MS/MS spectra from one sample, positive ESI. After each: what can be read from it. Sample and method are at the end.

Scan(spectrumId="F1", precursor=448.3058, chargeState="1+", peaks=[(309.2592, 100, "C23H33+ (C3H9NO5 lost)"), (145.1020, 51, "C11H13+"), (355.2636, 49, "C24H35O2+ (C2H7NO3 lost)"), (310.2618, 31), (337.2528, 31, "C24H33O+ (C2H9NO4 lost)"), (199.1484, 30, "C15H19+"), (356.2678, 24), (412.2846, 23, "C26H38NO3+ (2 H2O lost)"), (161.1325, 21, "C12H17+"), (147.1166, 19, "C11H15+")])
Annotation: Likely formula C26H41NO5 ([M+H]+, ion C26H42NO5+). Class: Steroids and steroid derivatives. (p = 0.92). Elutes at 5.0 min.
Structure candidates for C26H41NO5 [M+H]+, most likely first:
- CC(CCC(=O)NCC(=O)O)C1CCC2C3CCC4CC(O)CCC4(C)C3CC(=O)C12C (in silico) (12%)
- none of these (88%)

Scan(spectrumId="F2", precursor=484.2441, chargeState="1+", peaks=[(359.1602, 100, "C19H23N2O5+ (C7H11NO lost)"), (331.1660, 34, "C18H23N2O4+ (C8H11NO2 lost)"), (360.1631, 25), (271.1452, 8, "C16H19N2O2+"), (332.1660, 7, "C22H22NO2+ (C4H12N2O4 lost)"), (152.0719, 6, "C8H10NO2+"), (126.0919, 5, "C7H12NO+"), (299.1391, 5, "C17H19N2O3+ (C9H15NO3 lost)"), (180.1035, 4), (341.1475, 4)])
Annotation: The ion is C26H34N3O6+. Class: Tetrapyrroles and derivatives. (p = 0.98). Elutes at 4.3 min.

Scan(spectrumId="F3", precursor=381.2638, chargeState="1+", peaks=[(145.0651, 100, "C10H9O+"), (133.0650, 88, "C9H9O+"), (147.0807, 71, "C10H11O+"), (345.2432, 66, "C22H33O3+ (2 H2O lost)"), (159.0809, 61, "C11H11O+"), (151.0393, 42, "C8H7O3+"), (107.0493, 38, "C7H7O+"), (133.0286, 38, "C8H5O2+"), (185.0963, 34, "C13H13O+ (C9H24O4 lost)"), (161.0617, 34)])
Annotation: Likely formula C22H36O5 ([M+H]+, ion C22H37O5+). Class: Fatty Acyls. (p = 0.99). Elutes at 6.4 min.
Structure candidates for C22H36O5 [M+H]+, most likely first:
- 2-(8,9-dihydroxypentadecyl)-6-hydroxybenzoic acid, CCCCCCC(O)C(O)CCCCCCCc1cccc(O)c1C(=O)O (in silico) (8%)
- 2-(7,8-dihydroxypentadecyl)-6-hydroxybenzoic acid, CCCCCCCC(O)C(O)CCCCCCc1cccc(O)c1C(=O)O (4%)
- none of these (88%)

Scan(spectrumId="F4", precursor=349.2378, chargeState="1+", peaks=[(123.0450, 100, "C7H7O2+"), (163.0748, 86), (149.0595, 46, "C9H9O2+"), (91.0539, 18, "C7H7+"), (121.1019, 16, "C9H13+"), (177.0899, 16), (137.0598, 15, "C8H9O2+"), (93.0715, 14), (124.0467, 13), (164.0800, 13)])
Annotation: The ion is C21H33O4+. Class: Fatty Acyls. (p = 1.00). Elutes at 5.3 min.

Scan(spectrumId="F5", precursor=775.5853, chargeState="1+", peaks=[(399.2877, 100, "C24H40NaO3+"), (400.2912, 27), (359.2947, 11), (755.5264, 5), (401.2921, 4), (415.2550, 4), (773.5353, 3)])
Annotation: The ion is C48H80NaO6+. Class: Steroids and steroid derivatives. (p = 1.00). Elutes at 6.8 min.

Scan(spectrumId="F6", precursor=371.2946, chargeState="1+", peaks=[(135.1179, 100, "C10H15+"), (81.0702, 93, "C6H9+"), (119.0859, 90, "C9H11+"), (95.0859, 83, "C7H11+"), (161.1328, 74, "C12H17+"), (159.1175, 60, "C12H15+"), (145.1010, 59, "C11H13+"), (201.1647, 56, "C15H21+ (C10H18O2 lost)"), (163.1478, 55, "C12H19+"), (109.1022, 51, "C8H13+")])
Annotation: The ion is C25H39O2+. Class: Steroids and steroid derivatives. (p = 0.99). Elutes at 6.7 min.

Scan(spectrumId="F7", precursor=341.2846, chargeState="1+", peaks=[(323.2749, 100, "C24H35+ (H2O lost)"), (213.1644, 53, "C16H21+ (C8H16O lost)"), (341.2817, 48, "C24H37O+ (precursor)"), (159.1187, 33), (149.1316, 31), (187.1498, 31), (133.1024, 29, "C10H13+"), (135.1182, 28, "C10H15+"), (95.0866, 27, "C7H11+"), (109.1012, 26, "C8H13+")])
Annotation: The ion is C24H37O+. (p = 1.00). Elutes at 6.8 min.
Structure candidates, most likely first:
- CC(CCC=O)C1CCC2C3CCC4CC(O)CCC4(C)C3=CCC12C as [M+H-H2O]+ (4%)
- CC(=O)CCCC1CCC2C3CC=C4CC(O)CCC4(C)C3CCC12C as [M+H-H2O]+ (3%)
- Lithocholic acid, CC(CCC(=O)O)C1CCC2C3CCC4CC(O)CCC4(C)C3CCC12C as [M+H-2H2O]+ (3%)
- none of these (90%)

Scan(spectrumId="F8", precursor=472.2437, chargeState="1+", peaks=[(347.1602, 100, "C18H23N2O5+ (C7H11NO lost)"), (287.1400, 94, "C16H19N2O3+ (C9H15NO3 lost)"), (472.2434, 87, "C25H34N3O6+ (precursor)"), (412.2243, 36, "C23H30N3O4+ (C2H4O2 lost)"), (330.1350, 31, "C18H20NO5+ (C7H14N2O lost)"), (348.1645, 23), (329.1499, 23, "C18H21N2O4+ (C7H13NO2 lost)"), (180.1029, 21, "C10H14NO2+"), (269.1293, 19, "C16H17N2O2+"), (288.1418, 18)])
Annotation: Likely formula C25H33N3O6 ([M+H]+, ion C25H34N3O6+). Class: Tetrapyrroles and derivatives. (p = 0.91). Elutes at 4.3 min.

Scan(spectrumId="F9", precursor=347.2339, chargeState="1+", peaks=[(347.2330, 100, "C20H31N2O3+ (precursor)"), (175.0869, 70, "C10H11N2O+ (C10H20O2 lost)"), (149.0721, 46, "C8H9N2O+ (C12H22O2 lost)"), (218.0825, 40, "C12H12NO3+ (C8H19N lost)"), (221.0924, 40, "C11H13N2O3+ (C9H18 lost)"), (287.2129, 30, "C18H27N2O+ (C2H4O2 lost)"), (192.0665, 20, "C10H10NO3+ (C10H21N lost)"), (158.0609, 17, "C10H8NO+ (C10H23NO2 lost)"), (159.0683, 17, "C10H9NO+•"), (330.2090, 15, "C20H28NO3+ (NH3 lost)")])
Annotation: Likely formula C20H30N2O3 ([M+H]+, ion C20H31N2O3+). (p = 0.89). Elutes at 5.2 min.

Scan(spectrumId="F10", precursor=256.2643, chargeState="1+", peaks=[(256.2643, 100, "C16H34NO+ (precursor)"), (102.0920, 13, "C5H12NO+ (C11H22 lost)"), (88.0764, 10, "C4H10NO+ (C12H24 lost)"), (130.1211, 6), (111.0837, 5), (186.1862, 5, "C11H24NO+ (C5H10 lost)"), (71.0499, 5, "C4H7O+ (C12H27N lost)")])
Annotation: Likely formula C16H33NO ([M+H]+, ion C16H34NO+). (p = 0.90). Elutes at 7.6 min.

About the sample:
Species: Homo sapiens
Acquired on: maXis
Preparation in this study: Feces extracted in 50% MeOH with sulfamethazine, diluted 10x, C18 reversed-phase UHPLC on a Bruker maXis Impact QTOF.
Method: C18 RP-UHPLC, Bruker maXis Impact
Treatment: no buffer
Extract: 50% methanol
Material: feces
Clinical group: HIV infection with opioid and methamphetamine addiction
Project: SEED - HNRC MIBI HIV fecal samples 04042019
